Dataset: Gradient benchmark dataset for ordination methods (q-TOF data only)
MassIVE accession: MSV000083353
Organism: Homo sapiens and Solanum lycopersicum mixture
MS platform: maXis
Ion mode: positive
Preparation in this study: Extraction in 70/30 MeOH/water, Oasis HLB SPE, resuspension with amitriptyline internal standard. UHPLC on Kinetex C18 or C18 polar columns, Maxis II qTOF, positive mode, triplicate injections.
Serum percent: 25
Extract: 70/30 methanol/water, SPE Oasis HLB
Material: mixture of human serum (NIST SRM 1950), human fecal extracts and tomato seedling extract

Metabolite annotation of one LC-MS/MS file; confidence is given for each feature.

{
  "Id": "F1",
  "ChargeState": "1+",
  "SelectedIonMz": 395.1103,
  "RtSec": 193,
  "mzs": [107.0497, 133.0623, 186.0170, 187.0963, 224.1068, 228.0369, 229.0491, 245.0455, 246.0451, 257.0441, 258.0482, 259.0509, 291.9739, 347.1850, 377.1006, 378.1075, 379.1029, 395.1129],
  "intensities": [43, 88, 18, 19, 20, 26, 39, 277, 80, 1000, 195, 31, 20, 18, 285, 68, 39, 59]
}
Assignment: Likely formula C22H18O7 ([M+H]+, ion C22H19O7+).
Assigned peaks: 107.0497: C7H7O+; 257.0441: C14H9O5+; 377.1006: C22H17O6+ (H2O lost); 395.1129: C22H19O7+ (precursor)

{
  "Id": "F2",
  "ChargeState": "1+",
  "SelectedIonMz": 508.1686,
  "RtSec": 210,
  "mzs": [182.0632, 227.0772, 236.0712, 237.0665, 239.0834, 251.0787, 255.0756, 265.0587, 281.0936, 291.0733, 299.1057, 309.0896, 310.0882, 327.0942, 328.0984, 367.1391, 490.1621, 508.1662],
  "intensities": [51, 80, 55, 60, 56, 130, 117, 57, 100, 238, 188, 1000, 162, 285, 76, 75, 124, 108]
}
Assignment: Likely formula C26H25N3O8 ([M+H]+, ion C26H26N3O8+).
Assigned peaks: 236.0712: C15H10NO2+; 237.0665: C14H9N2O2+; 251.0787: C12H13NO5+•; 255.0756: C14H11N2O3+; 291.0733: C14H13NO6+•; 299.1057: C21H15O2+; 309.0896: C22H13O2+; 327.0942: C14H17NO8+•; 490.1621: C26H24N3O7+ (H2O lost); 508.1662: C26H26N3O8+ (precursor)

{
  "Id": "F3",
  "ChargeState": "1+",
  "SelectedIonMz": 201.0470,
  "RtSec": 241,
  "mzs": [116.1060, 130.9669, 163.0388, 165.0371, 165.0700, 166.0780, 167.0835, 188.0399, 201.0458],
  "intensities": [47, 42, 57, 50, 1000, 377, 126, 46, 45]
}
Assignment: Composition C13H10Cl+; not identified further.
Assigned peaks: 165.0700: C13H9+ (HCl lost); 166.0780: C13H10+•; 201.0458: C13H10Cl+ (precursor)
Chance of each structure for C13H11ClO [M+H-H2O]+: 4-Chlorobenzhydrol, OC(c1ccccc1)c1ccc(Cl)cc1 (0.39); (2-chlorophenyl)(phenyl)methanol, OC(c1ccccc1)c1ccccc1Cl (0.22); not listed (0.39)

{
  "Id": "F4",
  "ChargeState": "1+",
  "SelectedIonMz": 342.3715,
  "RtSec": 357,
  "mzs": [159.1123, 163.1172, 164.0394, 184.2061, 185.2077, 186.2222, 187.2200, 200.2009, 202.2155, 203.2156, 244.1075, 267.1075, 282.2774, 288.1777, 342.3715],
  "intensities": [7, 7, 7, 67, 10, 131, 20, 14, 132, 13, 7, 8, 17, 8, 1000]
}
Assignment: Likely formula C22H48NO ([M]+, ion C22H48NO+).
Assigned peaks: 184.2061: C12H26N+; 186.2222: C12H28N+; 200.2009: C12H26NO+; 202.2155: C12H28NO+; 342.3715: C22H48NO+ (precursor)
Chance of each structure for C22H48NO [M]+: CCCCCCCCCC[N+](C)(C)CCCCCCCCCCO (in silico) (0.21); not listed (0.79)

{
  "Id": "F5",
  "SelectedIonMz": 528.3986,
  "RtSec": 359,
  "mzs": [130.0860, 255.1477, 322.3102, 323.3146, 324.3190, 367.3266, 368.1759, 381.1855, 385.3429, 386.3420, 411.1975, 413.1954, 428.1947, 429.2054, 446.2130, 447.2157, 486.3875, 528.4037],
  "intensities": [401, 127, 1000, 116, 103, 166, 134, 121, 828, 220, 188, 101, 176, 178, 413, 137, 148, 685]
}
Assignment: Unassigned.

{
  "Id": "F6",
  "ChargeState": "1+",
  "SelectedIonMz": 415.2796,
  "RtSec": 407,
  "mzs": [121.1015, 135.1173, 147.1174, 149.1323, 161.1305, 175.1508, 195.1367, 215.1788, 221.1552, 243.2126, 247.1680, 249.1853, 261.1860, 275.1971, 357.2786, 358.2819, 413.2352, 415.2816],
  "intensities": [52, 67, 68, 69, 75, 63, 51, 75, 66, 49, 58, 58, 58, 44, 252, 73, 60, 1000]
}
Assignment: Composition C24H40NaO4+; not identified further. Class: Steroids and steroid derivatives.
Assigned peaks: 121.1015: C9H13+; 135.1173: C10H15+; 147.1174: C11H15+; 149.1323: C11H17+; 195.1367: C12H19O2+; 215.1788: C16H23+; 247.1680: C16H23O2+; 249.1853: C16H25O2+; 275.1971: C16H28NaO2+; 357.2786: C24H37O2+ (H3NaO2 lost); 415.2816: C24H40NaO4+ (precursor)

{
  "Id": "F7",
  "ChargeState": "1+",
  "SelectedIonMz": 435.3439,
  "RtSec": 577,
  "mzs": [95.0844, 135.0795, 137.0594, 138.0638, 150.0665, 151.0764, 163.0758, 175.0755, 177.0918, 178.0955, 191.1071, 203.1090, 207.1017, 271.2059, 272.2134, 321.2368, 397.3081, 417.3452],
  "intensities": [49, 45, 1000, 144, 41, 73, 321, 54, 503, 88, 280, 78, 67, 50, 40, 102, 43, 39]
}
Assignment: Likely formula C27H46O4 ([M+H]+, ion C27H47O4+).
Assigned peaks: 95.0844: C7H11+; 135.0795: C9H11O+; 137.0594: C8H9O2+; 163.0758: C10H11O2+; 175.0755: C11H11O2+; 177.0918: C11H13O2+; 191.1071: C12H15O2+; 207.1017: C12H15O3+

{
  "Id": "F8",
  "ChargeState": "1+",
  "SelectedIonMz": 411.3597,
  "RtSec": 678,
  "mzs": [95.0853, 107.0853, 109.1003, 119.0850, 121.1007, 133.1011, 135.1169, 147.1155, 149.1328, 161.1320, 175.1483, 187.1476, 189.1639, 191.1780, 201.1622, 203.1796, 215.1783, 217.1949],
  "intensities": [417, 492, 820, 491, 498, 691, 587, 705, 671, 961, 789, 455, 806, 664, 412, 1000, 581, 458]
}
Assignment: Level 3: related to the [M+H-2H2O]+ ion of 5beta-Cholestane-3alpha,7alpha,26-triol, CC(CO)CCCC(C)C1CCC2C3C(O)CC4CC(O)CCC4(C)C3CCC12C, with +C2H2 (+26.0157 Da). That gives C29H47O+. Probably C2H2 more (two carbons and a double bond); the site is not known. The scaffold is a hypothesis.
Assigned peaks: 95.0853: C7H11+; 107.0853: C8H11+; 109.1003: C8H13+; 119.0850: C9H11+; 121.1007: C9H13+; 133.1011: C10H13+; 135.1169: C10H15+; 149.1328: C11H17+; 161.1320: C12H17+; 175.1483: C13H19+; 187.1476: C14H19+; 189.1639: C14H21+; 203.1796: C15H23+; 215.1783: C16H23+; 217.1949: C16H25+

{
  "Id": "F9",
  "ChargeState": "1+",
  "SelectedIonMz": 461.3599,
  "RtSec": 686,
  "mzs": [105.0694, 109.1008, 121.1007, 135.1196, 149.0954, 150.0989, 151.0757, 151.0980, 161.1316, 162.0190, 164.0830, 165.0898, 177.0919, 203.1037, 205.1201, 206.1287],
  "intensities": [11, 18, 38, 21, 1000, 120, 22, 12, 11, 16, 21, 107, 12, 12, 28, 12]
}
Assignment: Composition C29H49O4+; not identified further. Class: Prenol lipids.
Assigned peaks: 149.0954: C10H13O+

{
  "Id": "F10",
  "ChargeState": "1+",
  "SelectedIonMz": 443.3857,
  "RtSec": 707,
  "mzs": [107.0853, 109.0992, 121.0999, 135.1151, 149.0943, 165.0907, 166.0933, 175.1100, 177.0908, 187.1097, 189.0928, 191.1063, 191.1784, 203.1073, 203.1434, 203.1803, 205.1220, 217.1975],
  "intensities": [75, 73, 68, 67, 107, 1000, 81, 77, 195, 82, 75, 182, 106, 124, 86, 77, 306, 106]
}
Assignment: Composition C30H51O2+; not identified further. Class: Prenol lipids.
Assigned peaks: 107.0853: C8H11+; 165.0907: C10H13O2+; 177.0908: C11H13O2+; 191.1063: C12H15O2+; 191.1784: C14H23+; 203.1073: C13H15O2+; 203.1434: C14H19O+; 205.1220: C13H17O2+
Chance of each structure for C30H50O2 [M+H]+: CC(=CCCC1(C)CCc2c(C)c(O)c(C)c(C)c2O1)CC(C)CC(C)CCCC(C)C (0.15); CC(=CCCC1(C)CCc2c(C)c(O)c(C)c(C)c2O1)CCCC(C)CCCCC(C)C (in silico) (0.03); not listed (0.82)

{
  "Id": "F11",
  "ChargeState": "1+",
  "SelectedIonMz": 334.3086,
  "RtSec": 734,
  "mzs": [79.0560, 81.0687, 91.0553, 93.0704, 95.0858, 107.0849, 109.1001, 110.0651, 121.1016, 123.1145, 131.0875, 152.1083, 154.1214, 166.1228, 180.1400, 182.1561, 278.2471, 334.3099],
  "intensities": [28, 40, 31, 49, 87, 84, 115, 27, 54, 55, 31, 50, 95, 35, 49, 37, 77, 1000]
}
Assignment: Composition C22H40NO+; not identified further.
Assigned peaks: 93.0704: C7H9+; 95.0858: C7H11+; 107.0849: C8H11+; 109.1001: C8H13+; 121.1016: C9H13+; 154.1214: C9H16NO+; 166.1228: C10H16NO+; 278.2471: C18H32NO+ (C4H8 lost); 334.3099: C22H40NO+ (precursor)

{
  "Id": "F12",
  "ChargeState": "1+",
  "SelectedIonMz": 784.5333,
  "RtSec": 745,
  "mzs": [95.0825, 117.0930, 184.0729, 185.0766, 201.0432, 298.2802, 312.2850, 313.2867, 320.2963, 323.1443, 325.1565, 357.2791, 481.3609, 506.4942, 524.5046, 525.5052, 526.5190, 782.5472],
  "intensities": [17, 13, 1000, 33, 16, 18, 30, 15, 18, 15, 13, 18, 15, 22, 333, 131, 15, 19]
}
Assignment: Likely formula C39H78NO12P ([M+H]+, ion C39H79NO12P+). Class: Sphingolipids.
Assigned peaks: 184.0729: C5H15NO4P+; 524.5046: C33H66NO3+

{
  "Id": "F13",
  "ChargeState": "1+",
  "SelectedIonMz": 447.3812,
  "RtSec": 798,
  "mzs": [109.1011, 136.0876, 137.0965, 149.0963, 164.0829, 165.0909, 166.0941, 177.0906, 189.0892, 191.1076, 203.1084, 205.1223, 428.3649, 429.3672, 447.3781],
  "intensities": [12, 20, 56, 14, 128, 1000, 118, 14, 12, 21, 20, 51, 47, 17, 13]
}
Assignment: Ion formula probably C29H51O3+. This ion alone may not settle the call.
Assigned peaks: 137.0965: C9H13O+; 164.0829: C10H12O2+•; 165.0909: C10H13O2+; 205.1223: C13H17O2+; 447.3781: C29H51O3+ (precursor)
